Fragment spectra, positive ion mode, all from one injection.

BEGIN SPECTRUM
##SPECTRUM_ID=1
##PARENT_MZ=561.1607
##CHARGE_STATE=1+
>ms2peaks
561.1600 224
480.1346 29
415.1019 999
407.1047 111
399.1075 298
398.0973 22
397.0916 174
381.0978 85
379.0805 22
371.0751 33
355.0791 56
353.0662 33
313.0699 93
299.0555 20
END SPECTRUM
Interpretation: [M+H]+ of C27H28O13; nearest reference CC1OC(c2c(O)cc3oc(-c4ccc(O)cc4)cc(=O)c3c2O)C(OC2OC(C)C(O)C(O)C2O)C(O)C1=O, or a close isomer. Belongs to Phenylpropanoids and polyketides > Flavonoids. Retention time: 6.2 min.
Annotated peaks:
- 561.1600 = C27H29O13+ precursor
- 415.1019 = C21H19O9+
- 397.0916 = C21H17O8+
- 353.0662 = C19H13O7+
- 313.0699 = C17H13O6+
- 299.0555 = C16H11O6+

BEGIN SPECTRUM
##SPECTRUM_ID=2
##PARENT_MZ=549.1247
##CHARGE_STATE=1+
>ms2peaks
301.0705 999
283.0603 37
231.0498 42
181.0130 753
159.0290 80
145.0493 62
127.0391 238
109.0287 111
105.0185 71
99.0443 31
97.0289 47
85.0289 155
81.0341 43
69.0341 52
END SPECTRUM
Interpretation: C25H25O14+; most likely C25H24O14 as [M+H]+. No structure assigned. Likely class: Flavonoids. Retention time: 6.2 min.
Annotated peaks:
- 301.0705 = C16H13O6+
- 231.0498 = C9H11O7+
- 181.0130 = C8H5O5+
- 159.0290 = C6H7O5+
- 145.0493 = C6H9O4+
- 127.0391 = C6H7O3+
- 109.0287 = C6H5O2+
- 105.0185 = C3H5O4+
- 97.0289 = C5H5O2+
- 85.0289 = C4H5O2+
- 81.0341 = C5H5O+
- 69.0341 = C4H5O+

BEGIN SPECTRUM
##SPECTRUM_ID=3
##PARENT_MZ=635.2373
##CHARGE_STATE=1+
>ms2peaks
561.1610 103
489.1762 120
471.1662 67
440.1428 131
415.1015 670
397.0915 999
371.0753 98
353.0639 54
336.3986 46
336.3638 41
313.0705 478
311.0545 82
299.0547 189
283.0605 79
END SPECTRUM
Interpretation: C31H39O14+; most likely C31H38O14 as [M+H]+. No structure assigned. Likely class: Flavonoids. Retention time: 6.2 min.
Annotated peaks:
- 561.1610 = C27H29O13+ (loss of C4H10O)
- 489.1762 = C25H29O10+
- 471.1662 = C25H27O9+
- 415.1015 = C21H19O9+
- 397.0915 = C21H17O8+
- 371.0753 = C19H15O8+
- 313.0705 = C17H13O6+
- 311.0545 = C17H11O6+
- 299.0547 = C16H11O6+
- 283.0605 = C16H11O5+

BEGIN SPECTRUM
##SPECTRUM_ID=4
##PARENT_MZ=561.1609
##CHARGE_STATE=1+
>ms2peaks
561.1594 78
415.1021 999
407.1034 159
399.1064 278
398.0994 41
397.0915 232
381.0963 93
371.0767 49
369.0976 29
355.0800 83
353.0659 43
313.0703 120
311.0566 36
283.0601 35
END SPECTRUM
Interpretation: [M+H]+ of C27H28O13; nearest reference CC1OC(c2c(O)cc3oc(-c4ccc(O)cc4)cc(=O)c3c2O)C(OC2OC(C)C(O)C(O)C2O)C(O)C1=O, or a close isomer. Compound class: Flavonoids. Retention time: 6.2 min.
Annotated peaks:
- 561.1594 = C27H29O13+ precursor
- 415.1021 = C21H19O9+
- 397.0915 = C21H17O8+
- 371.0767 = C19H15O8+
- 369.0976 = C20H17O7+
- 353.0659 = C19H13O7+
- 313.0703 = C17H13O6+
- 311.0566 = C17H11O6+
- 283.0601 = C16H11O5+

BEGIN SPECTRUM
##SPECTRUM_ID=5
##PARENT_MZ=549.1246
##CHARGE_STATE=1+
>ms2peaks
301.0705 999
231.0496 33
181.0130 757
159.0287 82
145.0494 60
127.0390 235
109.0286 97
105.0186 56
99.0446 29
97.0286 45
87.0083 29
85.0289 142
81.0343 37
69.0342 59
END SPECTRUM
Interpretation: C25H25O14+; most likely C25H24O14 as [M+H]+. No structure assigned. Likely class: Flavonoids. Retention time: 6.2 min.
Annotated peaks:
- 301.0705 = C16H13O6+
- 181.0130 = C8H5O5+
- 159.0287 = C6H7O5+
- 145.0494 = C6H9O4+
- 127.0390 = C6H7O3+
- 109.0286 = C6H5O2+
- 105.0186 = C3H5O4+
- 97.0286 = C5H5O2+
- 85.0289 = C4H5O2+
- 69.0342 = C4H5O+

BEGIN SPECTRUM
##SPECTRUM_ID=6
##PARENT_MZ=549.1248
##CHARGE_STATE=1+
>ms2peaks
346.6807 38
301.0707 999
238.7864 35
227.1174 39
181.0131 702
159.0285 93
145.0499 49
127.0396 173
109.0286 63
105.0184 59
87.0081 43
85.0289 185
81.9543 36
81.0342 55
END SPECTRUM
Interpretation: C25H25O14+; most likely C25H24O14 as [M+H]+. No structure assigned. Likely class: Flavonoids. Retention time: 6.2 min.
Annotated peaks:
- 301.0707 = C16H13O6+
- 181.0131 = C8H5O5+
- 159.0285 = C6H7O5+
- 145.0499 = C6H9O4+
- 127.0396 = C6H7O3+
- 109.0286 = C6H5O2+
- 105.0184 = C3H5O4+
- 87.0081 = C3H3O3+
- 85.0289 = C4H5O2+
- 81.0342 = C5H5O+

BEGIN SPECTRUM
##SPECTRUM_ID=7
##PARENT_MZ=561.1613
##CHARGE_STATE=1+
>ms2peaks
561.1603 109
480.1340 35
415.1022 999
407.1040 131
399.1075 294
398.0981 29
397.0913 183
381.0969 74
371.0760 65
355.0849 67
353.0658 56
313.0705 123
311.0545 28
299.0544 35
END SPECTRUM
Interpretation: C27H28O13, [M+H]+: CC1OC(c2c(O)cc3oc(-c4ccc(O)cc4)cc(=O)c3c2O)C(OC2OC(C)C(O)C(O)C2O)C(O)C1=O or an isomer (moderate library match). (Phenylpropanoids and polyketides / Flavonoids). Retention time: 6.2 min.
Annotated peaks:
- 561.1603 = C27H29O13+ precursor
- 415.1022 = C21H19O9+
- 397.0913 = C21H17O8+
- 371.0760 = C19H15O8+
- 353.0658 = C19H13O7+
- 313.0705 = C17H13O6+
- 311.0545 = C17H11O6+
- 299.0544 = C16H11O6+

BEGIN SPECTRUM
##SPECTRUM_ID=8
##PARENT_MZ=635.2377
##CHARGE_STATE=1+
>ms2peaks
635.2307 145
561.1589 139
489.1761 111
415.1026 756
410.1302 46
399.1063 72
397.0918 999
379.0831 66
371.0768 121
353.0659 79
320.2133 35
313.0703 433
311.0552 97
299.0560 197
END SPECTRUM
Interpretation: C31H39O14+; most likely C31H38O14 as [M+H]+. No structure assigned. Likely class: Flavonoids. Retention time: 6.2 min.
Annotated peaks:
- 635.2307 = C31H39O14+ precursor
- 561.1589 = C27H29O13+ (loss of C4H10O)
- 489.1761 = C25H29O10+
- 415.1026 = C21H19O9+
- 399.1063 = C21H19O8+
- 397.0918 = C21H17O8+
- 371.0768 = C19H15O8+
- 353.0659 = C19H13O7+
- 313.0703 = C17H13O6+
- 311.0552 = C17H11O6+
- 299.0560 = C16H11O6+

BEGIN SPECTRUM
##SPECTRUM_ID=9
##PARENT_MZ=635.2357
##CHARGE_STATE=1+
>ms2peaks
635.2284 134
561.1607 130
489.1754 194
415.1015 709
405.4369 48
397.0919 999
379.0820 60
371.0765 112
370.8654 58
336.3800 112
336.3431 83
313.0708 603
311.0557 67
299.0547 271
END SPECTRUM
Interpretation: C31H39O14+; most likely C31H38O14 as [M+H]+. No structure assigned. Likely class: Flavonoids. Retention time: 6.3 min.
Annotated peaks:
- 635.2284 = C31H39O14+ precursor
- 561.1607 = C27H29O13+ (loss of C4H10O)
- 489.1754 = C25H29O10+
- 415.1015 = C21H19O9+
- 397.0919 = C21H17O8+
- 371.0765 = C19H15O8+
- 313.0708 = C17H13O6+
- 311.0557 = C17H11O6+
- 299.0547 = C16H11O6+

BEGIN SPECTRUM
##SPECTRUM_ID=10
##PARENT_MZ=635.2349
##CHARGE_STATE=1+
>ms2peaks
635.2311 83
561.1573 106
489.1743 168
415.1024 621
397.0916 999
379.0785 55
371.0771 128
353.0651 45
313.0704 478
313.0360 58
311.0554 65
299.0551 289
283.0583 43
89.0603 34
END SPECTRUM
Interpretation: C31H39O14+; most likely C31H38O14 as [M+H]+. No structure assigned. Likely class: Flavonoids. Retention time: 6.3 min.
Annotated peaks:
- 635.2311 = C31H39O14+ precursor
- 489.1743 = C25H29O10+
- 415.1024 = C21H19O9+
- 397.0916 = C21H17O8+
- 371.0771 = C19H15O8+
- 353.0651 = C19H13O7+
- 313.0704 = C17H13O6+
- 313.0360 = C16H9O7+
- 311.0554 = C17H11O6+
- 299.0551 = C16H11O6+

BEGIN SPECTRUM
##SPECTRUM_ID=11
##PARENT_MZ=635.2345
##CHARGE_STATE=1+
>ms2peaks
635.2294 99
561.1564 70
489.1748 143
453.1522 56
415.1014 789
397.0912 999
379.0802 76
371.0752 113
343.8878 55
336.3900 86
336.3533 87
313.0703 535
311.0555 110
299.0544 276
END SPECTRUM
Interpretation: C31H39O14+; most likely C31H38O14 as [M+H]+. No structure assigned. Likely class: Flavonoids. Retention time: 6.3 min.
Annotated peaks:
- 635.2294 = C31H39O14+ precursor
- 489.1748 = C25H29O10+
- 415.1014 = C21H19O9+
- 397.0912 = C21H17O8+
- 371.0752 = C19H15O8+
- 313.0703 = C17H13O6+
- 311.0555 = C17H11O6+
- 299.0544 = C16H11O6+

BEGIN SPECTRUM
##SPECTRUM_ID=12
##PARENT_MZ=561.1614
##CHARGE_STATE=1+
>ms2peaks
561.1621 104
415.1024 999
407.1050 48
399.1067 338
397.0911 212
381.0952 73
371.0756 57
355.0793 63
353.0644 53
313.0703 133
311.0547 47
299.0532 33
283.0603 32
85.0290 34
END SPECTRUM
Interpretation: [M+H]+ of C27H28O13; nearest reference CC1OC(c2c(O)cc3oc(-c4ccc(O)cc4)cc(=O)c3c2O)C(OC2OC(C)C(O)C(O)C2O)C(O)C1=O, or a close isomer. Compound class: Flavonoids. Retention time: 6.3 min.
Annotated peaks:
- 561.1621 = C27H29O13+ precursor
- 415.1024 = C21H19O9+
- 397.0911 = C21H17O8+
- 371.0756 = C19H15O8+
- 353.0644 = C19H13O7+
- 313.0703 = C17H13O6+
- 311.0547 = C17H11O6+
- 283.0603 = C16H11O5+
- 85.0290 = C4H5O2+

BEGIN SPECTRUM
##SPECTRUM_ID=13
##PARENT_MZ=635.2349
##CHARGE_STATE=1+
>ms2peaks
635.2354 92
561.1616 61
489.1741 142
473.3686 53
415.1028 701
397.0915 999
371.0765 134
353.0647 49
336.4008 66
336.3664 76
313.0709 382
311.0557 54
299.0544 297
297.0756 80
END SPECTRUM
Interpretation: C31H39O14+; most likely C31H38O14 as [M+H]+. No structure assigned. Likely class: Flavonoids. Retention time: 6.3 min.
Annotated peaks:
- 635.2354 = C31H39O14+ precursor
- 561.1616 = C27H29O13+ (loss of C4H10O)
- 489.1741 = C25H29O10+
- 415.1028 = C21H19O9+
- 397.0915 = C21H17O8+
- 371.0765 = C19H15O8+
- 353.0647 = C19H13O7+
- 313.0709 = C17H13O6+
- 311.0557 = C17H11O6+
- 299.0544 = C16H11O6+
- 297.0756 = C17H13O5+

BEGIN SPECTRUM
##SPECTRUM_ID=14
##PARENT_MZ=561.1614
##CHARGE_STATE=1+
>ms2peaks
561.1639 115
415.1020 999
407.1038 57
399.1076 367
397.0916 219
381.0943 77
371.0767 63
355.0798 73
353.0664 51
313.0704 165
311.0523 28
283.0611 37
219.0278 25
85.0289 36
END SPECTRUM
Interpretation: C27H28O13, [M+H]+: CC1OC(c2c(O)cc3oc(-c4ccc(O)cc4)cc(=O)c3c2O)C(OC2OC(C)C(O)C(O)C2O)C(O)C1=O or an isomer (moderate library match). Belongs to Phenylpropanoids and polyketides / Flavonoids. Retention time: 6.3 min.
Annotated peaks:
- 561.1639 = C27H29O13+ precursor
- 415.1020 = C21H19O9+
- 397.0916 = C21H17O8+
- 371.0767 = C19H15O8+
- 353.0664 = C19H13O7+
- 313.0704 = C17H13O6+
- 283.0611 = C16H11O5+
- 85.0289 = C4H5O2+

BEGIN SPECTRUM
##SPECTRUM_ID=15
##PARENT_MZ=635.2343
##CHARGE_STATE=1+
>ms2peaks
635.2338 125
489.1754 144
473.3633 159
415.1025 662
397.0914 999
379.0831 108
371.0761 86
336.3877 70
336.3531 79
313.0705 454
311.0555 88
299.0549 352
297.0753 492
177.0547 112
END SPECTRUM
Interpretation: C31H39O14+; most likely C31H38O14 as [M+H]+. No structure assigned. Likely class: Flavonoids. Retention time: 6.3 min.
Annotated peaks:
- 635.2338 = C31H39O14+ precursor
- 489.1754 = C25H29O10+
- 415.1025 = C21H19O9+
- 397.0914 = C21H17O8+
- 371.0761 = C19H15O8+
- 313.0705 = C17H13O6+
- 311.0555 = C17H11O6+
- 299.0549 = C16H11O6+
- 297.0753 = C17H13O5+
- 177.0547 = C10H9O3+

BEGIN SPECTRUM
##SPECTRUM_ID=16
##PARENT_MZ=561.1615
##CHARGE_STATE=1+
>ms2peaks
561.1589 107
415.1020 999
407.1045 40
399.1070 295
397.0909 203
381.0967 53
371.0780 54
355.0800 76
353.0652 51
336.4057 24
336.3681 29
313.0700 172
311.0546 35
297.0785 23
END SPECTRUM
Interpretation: Level 3: C27H28O13 | [M+H]+ | c12cc(O)c(C3OC(C)C(=O)C(O)C3OC3OC(C)C(O)C(O)C3O)c(O)c1c(=O)cc(-c1ccc(O)cc1)o2 or isomer. Compound class: Flavonoids. Retention time: 6.3 min.
Annotated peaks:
- 561.1589 = C27H29O13+ precursor
- 415.1020 = C21H19O9+
- 397.0909 = C21H17O8+
- 371.0780 = C19H15O8+
- 353.0652 = C19H13O7+
- 313.0700 = C17H13O6+
- 311.0546 = C17H11O6+

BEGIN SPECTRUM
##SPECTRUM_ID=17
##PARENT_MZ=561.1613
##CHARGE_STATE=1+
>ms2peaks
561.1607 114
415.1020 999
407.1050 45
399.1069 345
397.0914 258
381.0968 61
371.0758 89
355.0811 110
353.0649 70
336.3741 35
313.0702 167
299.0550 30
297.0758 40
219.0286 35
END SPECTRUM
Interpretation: C27H28O13, [M+H]+: CC1OC(c2c(O)cc3oc(-c4ccc(O)cc4)cc(=O)c3c2O)C(OC2OC(C)C(O)C(O)C2O)C(O)C1=O or an isomer (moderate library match). Compound class: Phenylpropanoids and polyketides / Flavonoids. Retention time: 6.4 min.
Annotated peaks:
- 561.1607 = C27H29O13+ precursor
- 415.1020 = C21H19O9+
- 397.0914 = C21H17O8+
- 371.0758 = C19H15O8+
- 353.0649 = C19H13O7+
- 313.0702 = C17H13O6+
- 299.0550 = C16H11O6+

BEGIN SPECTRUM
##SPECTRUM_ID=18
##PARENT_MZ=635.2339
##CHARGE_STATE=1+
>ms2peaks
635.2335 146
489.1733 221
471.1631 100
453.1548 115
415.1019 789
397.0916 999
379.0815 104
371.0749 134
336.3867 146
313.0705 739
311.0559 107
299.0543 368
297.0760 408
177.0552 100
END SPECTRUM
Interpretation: C31H39O14+; most likely C31H38O14 as [M+H]+. No structure assigned. Likely class: Flavonoids. Retention time: 6.4 min.
Annotated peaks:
- 635.2335 = C31H39O14+ precursor
- 471.1631 = C25H27O9+
- 453.1548 = C25H25O8+
- 415.1019 = C21H19O9+
- 397.0916 = C21H17O8+
- 371.0749 = C19H15O8+
- 313.0705 = C17H13O6+
- 311.0559 = C17H11O6+
- 299.0543 = C16H11O6+
- 297.0760 = C17H13O5+
- 177.0552 = C10H9O3+

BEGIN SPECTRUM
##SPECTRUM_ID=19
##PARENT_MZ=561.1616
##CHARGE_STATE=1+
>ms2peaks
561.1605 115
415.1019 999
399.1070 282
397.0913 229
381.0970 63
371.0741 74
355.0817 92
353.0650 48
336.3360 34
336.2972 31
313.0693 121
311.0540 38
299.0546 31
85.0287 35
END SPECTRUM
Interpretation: [M+H]+ of C27H28O13; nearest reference O=c1cc(-c2ccc(O)cc2)oc2cc(O)c(C3OC(C)C(=O)C(O)C3OC3OC(C)C(O)C(O)C3O)c(O)c12, or a close isomer. (Flavonoids). Retention time: 6.4 min.
Annotated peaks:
- 561.1605 = C27H29O13+ precursor
- 415.1019 = C21H19O9+
- 397.0913 = C21H17O8+
- 353.0650 = C19H13O7+
- 311.0540 = C17H11O6+
- 299.0546 = C16H11O6+
- 85.0287 = C4H5O2+

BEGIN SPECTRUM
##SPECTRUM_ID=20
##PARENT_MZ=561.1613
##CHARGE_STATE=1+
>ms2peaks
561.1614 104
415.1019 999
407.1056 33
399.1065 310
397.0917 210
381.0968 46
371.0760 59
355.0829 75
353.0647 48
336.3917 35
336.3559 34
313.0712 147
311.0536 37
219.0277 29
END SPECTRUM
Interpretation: [M+H]+ of C27H28O13; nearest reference CC1OC(c2c(O)cc3oc(-c4ccc(O)cc4)cc(=O)c3c2O)C(OC2OC(C)C(O)C(O)C2O)C(O)C1=O, or a close isomer. (Phenylpropanoids and polyketides / Flavonoids). Retention time: 6.4 min.
Annotated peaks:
- 561.1614 = C27H29O13+ precursor
- 415.1019 = C21H19O9+
- 397.0917 = C21H17O8+
- 371.0760 = C19H15O8+
- 353.0647 = C19H13O7+
- 313.0712 = C17H13O6+

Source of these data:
Sample origin: Ctenodon viscidulus
Mass spectrometer: Orbitrap Fusion
Setting: botanical garden, adult live plants
Title: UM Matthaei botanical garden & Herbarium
